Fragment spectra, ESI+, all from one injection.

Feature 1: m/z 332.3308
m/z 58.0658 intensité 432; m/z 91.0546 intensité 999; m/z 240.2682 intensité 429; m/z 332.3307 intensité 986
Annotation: Benzyl-dimethyl-tetradecylammonium, CCCCCCCCCCCCCC[N+](C)(C)Cc1ccccc1 or a close isomer (C23H42N, [M]+). Likely class: Benzene and substituted derivatives. Confidence 0.97. Retention time: 6.1 min.
Peak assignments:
- 332.3307: C23H42N+ (precursor)
- 240.2682: C16H34N+ loss of C7H8
- 91.0546: C7H7+
- 58.0658: C3H8N+
Ranked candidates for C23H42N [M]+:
- Benzyl-dimethyl-tetradecylammonium, CCCCCCCCCCCCCC[N+](C)(C)Cc1ccccc1, p=0.97
- other, p=0.03

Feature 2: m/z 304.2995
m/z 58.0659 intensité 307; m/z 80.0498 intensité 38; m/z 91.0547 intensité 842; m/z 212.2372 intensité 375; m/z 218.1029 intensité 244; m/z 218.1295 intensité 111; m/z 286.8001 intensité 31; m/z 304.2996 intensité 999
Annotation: Benzododecinium, CCCCCCCCCCCC[N+](C)(C)Cc1ccccc1 or a close isomer (C21H38N, [M]+). Likely class: Benzene and substituted derivatives. Confidence 0.95. Retention time: 6.6 min.
Peak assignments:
- 304.2996: C21H38N+ (precursor)
- 212.2372: C14H30N+ loss of C7H8
- 91.0547: C7H7+
- 80.0498: C5H6N+
- 58.0659: C3H8N+
Ranked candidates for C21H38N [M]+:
- Benzododecinium, CCCCCCCCCCCC[N+](C)(C)Cc1ccccc1, p=0.95
- other, p=0.05

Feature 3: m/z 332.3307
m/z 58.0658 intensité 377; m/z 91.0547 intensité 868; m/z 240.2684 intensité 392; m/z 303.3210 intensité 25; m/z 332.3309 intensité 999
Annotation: Benzyl-dimethyl-tetradecylammonium, CCCCCCCCCCCCCC[N+](C)(C)Cc1ccccc1 or a close isomer (C23H42N, [M]+). Likely class: Benzene and substituted derivatives. Confidence 0.97. Retention time: 6.3 min.
Peak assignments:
- 332.3309: C23H42N+ (precursor)
- 240.2684: C16H34N+ loss of C7H8
- 91.0547: C7H7+
- 58.0658: C3H8N+
Ranked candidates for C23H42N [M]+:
- Benzyl-dimethyl-tetradecylammonium, CCCCCCCCCCCCCC[N+](C)(C)Cc1ccccc1, p=0.97
- other, p=0.03

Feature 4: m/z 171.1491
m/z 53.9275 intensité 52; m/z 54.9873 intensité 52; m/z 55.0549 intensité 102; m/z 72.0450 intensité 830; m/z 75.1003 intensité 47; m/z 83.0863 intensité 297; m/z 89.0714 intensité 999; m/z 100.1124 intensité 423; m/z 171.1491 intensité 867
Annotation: Ion C9H19N2O+, likely [M+H]+ of C9H18N2O; structure open. Confidence 0.92. Retention time: 6.6 min.
Peak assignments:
- 171.1491: C9H19N2O+ (precursor)
- 100.1124: C6H14N+ loss of C3H5NO
- 89.0714: C3H9N2O+ loss of C6H10
- 83.0863: C6H11+ loss of C3H8N2O
- 72.0450: C3H6NO+ loss of C6H13N
- 55.0549: C4H7+ loss of C5H12N2O

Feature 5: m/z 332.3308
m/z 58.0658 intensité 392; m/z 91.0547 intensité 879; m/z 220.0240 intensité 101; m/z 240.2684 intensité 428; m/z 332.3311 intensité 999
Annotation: Benzyl-dimethyl-tetradecylammonium, CCCCCCCCCCCCCC[N+](C)(C)Cc1ccccc1 or a close isomer (C23H42N, [M]+). Likely class: Benzene and substituted derivatives. Confidence 0.96. Retention time: 6.6 min.
Peak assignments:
- 332.3311: C23H42N+ (precursor)
- 240.2684: C16H34N+ loss of C7H8
- 91.0547: C7H7+
- 58.0658: C3H8N+
Ranked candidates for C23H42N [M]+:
- Benzyl-dimethyl-tetradecylammonium, CCCCCCCCCCCCCC[N+](C)(C)Cc1ccccc1, p=0.96
- other, p=0.04

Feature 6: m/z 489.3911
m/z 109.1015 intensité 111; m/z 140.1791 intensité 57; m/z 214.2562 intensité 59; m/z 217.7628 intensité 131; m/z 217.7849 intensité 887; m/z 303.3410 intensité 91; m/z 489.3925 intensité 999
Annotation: No annotation. Retention time: 6.3 min.

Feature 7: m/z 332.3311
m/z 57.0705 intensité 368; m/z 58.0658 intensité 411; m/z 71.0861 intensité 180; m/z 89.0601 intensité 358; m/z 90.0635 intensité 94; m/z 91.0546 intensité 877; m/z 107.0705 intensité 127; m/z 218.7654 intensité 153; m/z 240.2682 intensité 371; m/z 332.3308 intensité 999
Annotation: Benzyl-dimethyl-tetradecylammonium, CCCCCCCCCCCCCC[N+](C)(C)Cc1ccccc1 or a close isomer (C23H42N, [M]+). Likely class: Benzene and substituted derivatives. Confidence 0.92. Retention time: 6.5 min.
Peak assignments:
- 332.3308: C23H42N+ (precursor)
- 240.2682: C16H34N+ loss of C7H8
- 91.0546: C7H7+
- 71.0861: C5H11+
- 58.0658: C3H8N+
- 57.0705: C4H9+
Ranked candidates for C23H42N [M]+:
- Benzyl-dimethyl-tetradecylammonium, CCCCCCCCCCCCCC[N+](C)(C)Cc1ccccc1, p=0.92
- other, p=0.08

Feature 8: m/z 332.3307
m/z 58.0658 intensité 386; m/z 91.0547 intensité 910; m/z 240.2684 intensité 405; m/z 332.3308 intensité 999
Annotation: Benzyl-dimethyl-tetradecylammonium, CCCCCCCCCCCCCC[N+](C)(C)Cc1ccccc1 or a close isomer (C23H42N, [M]+). Likely class: Benzene and substituted derivatives. Confidence 0.97. Retention time: 6.4 min.
Peak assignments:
- 332.3308: C23H42N+ (precursor)
- 240.2684: C16H34N+ loss of C7H8
- 91.0547: C7H7+
- 58.0658: C3H8N+
Ranked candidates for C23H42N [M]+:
- Benzyl-dimethyl-tetradecylammonium, CCCCCCCCCCCCCC[N+](C)(C)Cc1ccccc1, p=0.97
- other, p=0.03

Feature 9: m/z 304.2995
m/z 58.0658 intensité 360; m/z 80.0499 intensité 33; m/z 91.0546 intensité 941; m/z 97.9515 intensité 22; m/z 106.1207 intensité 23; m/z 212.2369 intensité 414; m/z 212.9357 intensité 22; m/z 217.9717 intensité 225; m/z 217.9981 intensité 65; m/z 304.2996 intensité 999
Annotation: Benzododecinium, CCCCCCCCCCCC[N+](C)(C)Cc1ccccc1 or a close isomer (C21H38N, [M]+). Likely class: Benzene and substituted derivatives. Confidence 0.95. Retention time: 6.6 min.
Peak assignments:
- 304.2996: C21H38N+ (precursor)
- 212.2369: C14H30N+ loss of C7H8
- 91.0546: C7H7+
- 58.0658: C3H8N+
Ranked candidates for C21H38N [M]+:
- Benzododecinium, CCCCCCCCCCCC[N+](C)(C)Cc1ccccc1, p=0.95
- other, p=0.05

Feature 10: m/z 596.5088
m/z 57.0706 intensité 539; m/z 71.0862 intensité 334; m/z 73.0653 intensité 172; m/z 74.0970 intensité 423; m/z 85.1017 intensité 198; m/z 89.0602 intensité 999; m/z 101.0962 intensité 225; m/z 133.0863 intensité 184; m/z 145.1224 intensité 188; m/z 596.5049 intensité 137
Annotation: The ion is C32H70NO8+. Likely class: Organooxygen compounds. Confidence 0.97. Retention time: 6.4 min.
Peak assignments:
- 596.5049: C32H70NO8+ (precursor)
- 145.1224: C8H17O2+
- 101.0962: C6H13O+
- 85.1017: C6H13+
- 73.0653: C4H9O+
- 71.0862: C5H11+
- 57.0706: C4H9+

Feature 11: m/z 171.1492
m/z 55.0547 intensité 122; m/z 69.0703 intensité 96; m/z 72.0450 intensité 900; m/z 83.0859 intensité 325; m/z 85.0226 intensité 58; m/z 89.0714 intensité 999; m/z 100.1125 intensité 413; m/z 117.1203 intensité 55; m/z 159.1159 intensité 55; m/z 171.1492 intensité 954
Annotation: Ion C9H19N2O+, likely [M+H]+ of C9H18N2O; structure open. Confidence 0.92. Retention time: 6.4 min.
Peak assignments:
- 171.1492: C9H19N2O+ (precursor)
- 100.1125: C6H14N+ loss of C3H5NO
- 89.0714: C3H9N2O+ loss of C6H10
- 83.0859: C6H11+ loss of C3H8N2O
- 72.0450: C3H6NO+ loss of C6H13N
- 69.0703: C5H9+ loss of C4H10N2O
- 55.0547: C4H7+ loss of C5H12N2O

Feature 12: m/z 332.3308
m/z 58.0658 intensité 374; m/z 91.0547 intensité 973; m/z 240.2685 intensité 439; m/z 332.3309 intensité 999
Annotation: Benzyl-dimethyl-tetradecylammonium, CCCCCCCCCCCCCC[N+](C)(C)Cc1ccccc1 or a close isomer (C23H42N, [M]+). Likely class: Benzene and substituted derivatives. Confidence 0.97. Retention time: 6.2 min.
Peak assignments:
- 332.3309: C23H42N+ (precursor)
- 240.2685: C16H34N+ loss of C7H8
- 91.0547: C7H7+
- 58.0658: C3H8N+
Ranked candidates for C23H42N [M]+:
- Benzyl-dimethyl-tetradecylammonium, CCCCCCCCCCCCCC[N+](C)(C)Cc1ccccc1, p=0.97
- other, p=0.03

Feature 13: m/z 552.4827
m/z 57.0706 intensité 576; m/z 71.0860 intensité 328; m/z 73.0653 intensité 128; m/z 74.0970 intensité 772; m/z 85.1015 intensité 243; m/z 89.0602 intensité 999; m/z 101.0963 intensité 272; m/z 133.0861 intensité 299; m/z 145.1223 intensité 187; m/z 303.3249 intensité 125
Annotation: The ion is C30H66NO7+. Likely class: Organooxygen compounds. Confidence 0.95. Retention time: 6.4 min.
Peak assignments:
- 145.1223: C8H17O2+
- 101.0963: C6H13O+
- 85.1015: C6H13+
- 73.0653: C4H9O+
- 71.0860: C5H11+
- 57.0706: C4H9+

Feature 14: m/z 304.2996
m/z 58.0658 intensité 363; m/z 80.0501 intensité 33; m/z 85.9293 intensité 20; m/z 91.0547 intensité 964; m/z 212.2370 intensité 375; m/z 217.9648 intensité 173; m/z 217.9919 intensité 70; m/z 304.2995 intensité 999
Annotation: Benzododecinium, CCCCCCCCCCCC[N+](C)(C)Cc1ccccc1 or a close isomer (C21H38N, [M]+). Likely class: Benzene and substituted derivatives. Confidence 0.96. Retention time: 6.2 min.
Peak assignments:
- 304.2995: C21H38N+ (precursor)
- 212.2370: C14H30N+ loss of C7H8
- 91.0547: C7H7+
- 58.0658: C3H8N+
Ranked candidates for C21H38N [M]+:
- Benzododecinium, CCCCCCCCCCCC[N+](C)(C)Cc1ccccc1, p=0.96
- other, p=0.04

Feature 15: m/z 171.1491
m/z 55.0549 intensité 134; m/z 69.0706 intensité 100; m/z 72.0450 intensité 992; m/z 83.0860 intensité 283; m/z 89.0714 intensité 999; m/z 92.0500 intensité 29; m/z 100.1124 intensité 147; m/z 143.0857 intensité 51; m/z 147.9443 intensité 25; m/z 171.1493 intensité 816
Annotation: Ion C9H19N2O+, likely [M+H]+ of C9H18N2O; structure open. Confidence 0.91. Retention time: 6.0 min.
Peak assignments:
- 171.1493: C9H19N2O+ (precursor)
- 100.1124: C6H14N+ loss of C3H5NO
- 89.0714: C3H9N2O+ loss of C6H10
- 83.0860: C6H11+ loss of C3H8N2O
- 72.0450: C3H6NO+ loss of C6H13N
- 69.0706: C5H9+ loss of C4H10N2O
- 55.0549: C4H7+ loss of C5H12N2O
Ranked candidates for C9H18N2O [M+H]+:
- 3-Cyclohexyl-1,1-dimethylurea, CN(C)C(=O)NC1CCCCC1, p=0.49
- other, p=0.51

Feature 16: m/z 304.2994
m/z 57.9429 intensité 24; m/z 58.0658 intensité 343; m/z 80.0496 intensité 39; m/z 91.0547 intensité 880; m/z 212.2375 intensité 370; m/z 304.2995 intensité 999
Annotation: Benzododecinium, CCCCCCCCCCCC[N+](C)(C)Cc1ccccc1 or a close isomer (C21H38N, [M]+). Likely class: Benzene and substituted derivatives. Confidence 0.97. Retention time: 6.4 min.
Peak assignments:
- 304.2995: C21H38N+ (precursor)
- 212.2375: C14H30N+ loss of C7H8
- 91.0547: C7H7+
- 80.0496: C5H6N+
- 58.0658: C3H8N+
Ranked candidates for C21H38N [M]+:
- Benzododecinium, CCCCCCCCCCCC[N+](C)(C)Cc1ccccc1, p=0.97
- other, p=0.03

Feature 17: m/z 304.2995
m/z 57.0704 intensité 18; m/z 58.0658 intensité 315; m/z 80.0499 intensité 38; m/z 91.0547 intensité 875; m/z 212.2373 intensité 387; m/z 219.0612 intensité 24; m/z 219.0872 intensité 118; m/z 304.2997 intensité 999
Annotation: Benzododecinium, CCCCCCCCCCCC[N+](C)(C)Cc1ccccc1 or a close isomer (C21H38N, [M]+). Likely class: Benzene and substituted derivatives. Confidence 0.96. Retention time: 6.1 min.
Peak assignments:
- 304.2997: C21H38N+ (precursor)
- 212.2373: C14H30N+ loss of C7H8
- 91.0547: C7H7+
- 80.0499: C5H6N+
- 58.0658: C3H8N+
Ranked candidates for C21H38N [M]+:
- Benzododecinium, CCCCCCCCCCCC[N+](C)(C)Cc1ccccc1, p=0.96
- other, p=0.04

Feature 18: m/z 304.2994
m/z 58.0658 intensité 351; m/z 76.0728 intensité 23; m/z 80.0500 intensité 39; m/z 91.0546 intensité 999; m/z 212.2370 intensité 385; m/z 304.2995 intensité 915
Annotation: Benzododecinium, CCCCCCCCCCCC[N+](C)(C)Cc1ccccc1 or a close isomer (C21H38N, [M]+). Likely class: Benzene and substituted derivatives. Confidence 0.97. Retention time: 6.3 min.
Peak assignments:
- 304.2995: C21H38N+ (precursor)
- 212.2370: C14H30N+ loss of C7H8
- 91.0546: C7H7+
- 58.0658: C3H8N+
Ranked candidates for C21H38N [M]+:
- Benzododecinium, CCCCCCCCCCCC[N+](C)(C)Cc1ccccc1, p=0.97
- other, p=0.03

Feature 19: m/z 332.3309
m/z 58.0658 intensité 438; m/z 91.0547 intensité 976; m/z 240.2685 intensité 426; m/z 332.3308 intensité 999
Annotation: Benzyl-dimethyl-tetradecylammonium, CCCCCCCCCCCCCC[N+](C)(C)Cc1ccccc1 or a close isomer (C23H42N, [M]+). Likely class: Benzene and substituted derivatives. Confidence 0.97. Retention time: 6.0 min.
Peak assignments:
- 332.3308: C23H42N+ (precursor)
- 240.2685: C16H34N+ loss of C7H8
- 91.0547: C7H7+
- 58.0658: C3H8N+
Ranked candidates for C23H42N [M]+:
- Benzyl-dimethyl-tetradecylammonium, CCCCCCCCCCCCCC[N+](C)(C)Cc1ccccc1, p=0.97
- other, p=0.03

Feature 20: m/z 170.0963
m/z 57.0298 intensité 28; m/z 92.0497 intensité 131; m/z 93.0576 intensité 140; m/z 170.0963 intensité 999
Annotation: The ion is C12H12N+. Confidence 1.00. Retention time: 6.6 min.
Peak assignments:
- 170.0963: C12H12N+ (precursor)
- 93.0576: C6H7N+•
- 92.0497: C6H6N+ loss of C6H6

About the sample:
The study covers: Botrytis cinerea, Bacillus subtilis
Mass spectrometer: Q Exactive HF
Study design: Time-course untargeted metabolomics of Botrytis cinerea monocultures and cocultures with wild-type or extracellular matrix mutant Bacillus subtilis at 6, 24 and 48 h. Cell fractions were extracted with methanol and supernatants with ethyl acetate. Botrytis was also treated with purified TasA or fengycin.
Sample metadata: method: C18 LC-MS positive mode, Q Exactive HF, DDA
Study: Botrytis-Bacillus - Interaction
Accession: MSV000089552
